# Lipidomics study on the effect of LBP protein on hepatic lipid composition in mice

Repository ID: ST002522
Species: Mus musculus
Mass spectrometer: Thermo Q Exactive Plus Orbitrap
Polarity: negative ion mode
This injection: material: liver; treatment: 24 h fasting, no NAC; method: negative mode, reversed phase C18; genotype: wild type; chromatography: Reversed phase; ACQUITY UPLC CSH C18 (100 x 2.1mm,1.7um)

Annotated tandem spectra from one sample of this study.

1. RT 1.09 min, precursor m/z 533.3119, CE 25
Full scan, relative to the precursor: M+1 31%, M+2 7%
407.295 -> 94 = C28H39O2-
425.306 -> 226 = C28H41O3-
487.307 -> 999 = C29H43O6- loss of CH2O2
533.313 -> 226 = C30H45O8- (precursor)
Result: Ion formula C30H45O8-; adduct and structure open.

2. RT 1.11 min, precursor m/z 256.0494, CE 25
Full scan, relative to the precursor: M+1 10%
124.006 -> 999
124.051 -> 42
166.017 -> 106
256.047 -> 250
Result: No annotation.

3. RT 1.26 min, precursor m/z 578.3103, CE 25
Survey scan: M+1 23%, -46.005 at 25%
89.023 -> 87
167.052 -> 75
242.081 -> 87 = C14H12NO3-
293.212 -> 999 = C18H29O3-
301.226 -> 88
518.288 -> 458 = C25H45NO8P- loss of C2H4O2
Result: Ion formula C27H49NO10P-; adduct and structure open. Class: Glycerophospholipids.

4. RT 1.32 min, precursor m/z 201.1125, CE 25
99.925 -> 117
106.006 -> 38
115.920 -> 50
128.879 -> 40
139.077 -> 37 = C8H11O2- loss of C2H6O2
139.112 -> 236 = C9H15O- loss of CH2O3
156.078 -> 85
157.087 -> 97 = C8H13O3- loss of C2H4O
183.066 -> 52
183.102 -> 115 = C10H15O3- loss of H2O
197.235 -> 40
201.113 -> 999 = C10H17O4- (precursor)
Result: Ion formula C10H17O4-; adduct and structure open.

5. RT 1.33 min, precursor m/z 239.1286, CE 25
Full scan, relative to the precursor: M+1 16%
101.060 -> 47 = C5H9O2-
154.063 -> 195 = C8H10O3-•
167.144 -> 55 = C11H19O- loss of C2O3
195.138 -> 999 = C12H19O2- loss of CO2
239.129 -> 150 = C13H19O4- (precursor)
Result: Ion C13H19O4-, likely [M-H]- of C13H20O4; structure open.
Chance of each structure for C13H20O4 [M-H]-: 0.07 CC(C)CC(=O)C1=C(O)C(CC(C)C)OC1=O; 0.07 CC(C)(C)C(=O)C1(O)OC(=O)C=C1C(C)(C)C (in silico); 0.86 not listed

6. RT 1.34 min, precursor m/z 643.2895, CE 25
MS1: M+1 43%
152.995 -> 555
163.138 -> 74
168.057 -> 82 = C12H8O-•
241.011 -> 204 = C6H10O8P-
283.241 -> 68
301.229 -> 83
315.049 -> 191
327.232 -> 322 = C22H31O2-
643.289 -> 999 = C31H48O12P- (precursor)
Result: LPI 22:6, C31H49O12P, [M-H]-; lysophosphatidylinositol by its class-specific fragments. The chain is known only by its carbons and double bonds.

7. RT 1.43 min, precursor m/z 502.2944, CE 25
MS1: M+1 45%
242.080 -> 35
277.217 -> 999 = C18H29O2-
502.293 -> 148 = C25H45NO7P- (precursor)
Result: Ion C25H45NO7P-, likely [M-H]- of C25H46NO7P; structure open.
Chance of each structure for C25H46NO7P [M-H]-: 0.43 CCC=CCC=CCC=CCCCCCCCC(=O)OCC(O)COP(=O)(O)OCCN(C)C; 0.57 not listed

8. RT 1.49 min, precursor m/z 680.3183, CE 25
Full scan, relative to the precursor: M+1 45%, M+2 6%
112.985 -> 999 = C2H2NaO4-
552.313 -> 30
Result: Ion formula C32H52NNaO11P-; adduct and structure open. This ion alone may not settle the call.

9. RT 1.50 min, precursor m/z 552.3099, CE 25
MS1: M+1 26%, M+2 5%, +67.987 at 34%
224.069 -> 57 = C7H15NO5P-
229.196 -> 74 = C17H25-
242.080 -> 112 = C7H17NO6P-
283.243 -> 466 = C21H31-
327.233 -> 999 = C22H31O2-
552.310 -> 199 = C29H47NO7P- (precursor)
Result: Ion formula C29H47NO7P-; adduct and structure open.

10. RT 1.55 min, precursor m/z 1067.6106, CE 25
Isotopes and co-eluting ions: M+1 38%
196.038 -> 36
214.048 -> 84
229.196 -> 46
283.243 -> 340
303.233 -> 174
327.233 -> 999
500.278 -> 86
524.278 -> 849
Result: Not annotated.

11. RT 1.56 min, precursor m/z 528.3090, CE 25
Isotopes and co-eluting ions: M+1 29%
242.080 -> 47 = C7H17NO6P-
259.243 -> 70 = C19H31-
303.233 -> 999 = C20H31O2-
528.310 -> 122 = C27H47NO7P- (precursor)
Result: Ion C27H47NO7P-, likely [M-H]- of C27H48NO7P; structure open.

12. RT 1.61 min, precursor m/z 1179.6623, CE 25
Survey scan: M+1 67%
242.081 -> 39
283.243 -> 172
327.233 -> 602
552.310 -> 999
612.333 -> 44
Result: Unknown.

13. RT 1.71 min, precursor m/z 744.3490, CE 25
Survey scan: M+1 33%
196.037 -> 34
214.048 -> 35
259.243 -> 53 = C19H31-
301.207 -> 32
301.246 -> 31
303.233 -> 999 = C20H31O2-
500.278 -> 508
Result: Best formula C40H46F3N7O4 as [M-H]-; not identified further.

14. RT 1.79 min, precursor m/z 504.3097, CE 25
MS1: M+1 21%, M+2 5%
224.069 -> 44 = C7H15NO5P-
279.233 -> 999 = C18H31O2-
504.310 -> 211 = C25H47NO7P- (precursor)
Result: Ion C25H47NO7P-, likely [M-H]- of C25H48NO7P; structure open.
Chance of each structure for C25H48NO7P [M-H]-: 0.13 CCCCCC=CCC=CCCCCCCCC(=O)OCC(O)COP(=O)(O)OCCN(C)C (in silico); 0.13 CCCCCC=CCC=CCCCCCCCC(=O)OC(CO)COP(=O)(O)OCCN(C)C; 0.74 not listed

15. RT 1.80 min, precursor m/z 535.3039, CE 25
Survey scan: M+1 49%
152.995 -> 72
227.031 -> 36
307.264 -> 999 = C20H35O2-
535.306 -> 435 = C26H48O9P- (precursor)
Result: Level 3: LPG 20:2 | C26H49O9P | [M-H]-. Double-bond position and branching are not determined.

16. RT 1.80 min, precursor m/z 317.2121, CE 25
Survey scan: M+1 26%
85.943 -> 24
109.065 -> 26 = C7H9O-
255.212 -> 40 = C19H27- loss of CH2O3
271.206 -> 29 = C19H27O- loss of CH2O2
273.223 -> 97 = C19H29O- loss of CO2
301.234 -> 94
317.212 -> 999 = C20H29O3- (precursor)
Result: Ion formula C20H29O3-; adduct and structure open.

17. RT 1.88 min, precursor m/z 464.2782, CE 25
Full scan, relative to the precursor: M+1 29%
196.037 -> 79 = C5H11NO5P-
267.233 -> 999 = C17H31O2-
464.278 -> 420 = C22H43NO7P- (precursor)
Result: lysophosphatidylethanolamine; LPE 17:1; C22H44NO7P; [M-H]-. Double-bond position and branching are not determined.

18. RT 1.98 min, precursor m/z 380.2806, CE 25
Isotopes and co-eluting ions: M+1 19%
118.050 -> 31
290.248 -> 84 = C19H32NO- loss of C3H6O3
292.266 -> 97
318.244 -> 264 = C20H32NO2- loss of C2H6O2
336.254 -> 999 = C20H34NO3- loss of C2H4O
380.281 -> 485 = C22H38NO4- (precursor)
Result: Ion C22H38NO4-, likely [M-H]- of C22H39NO4; structure open.
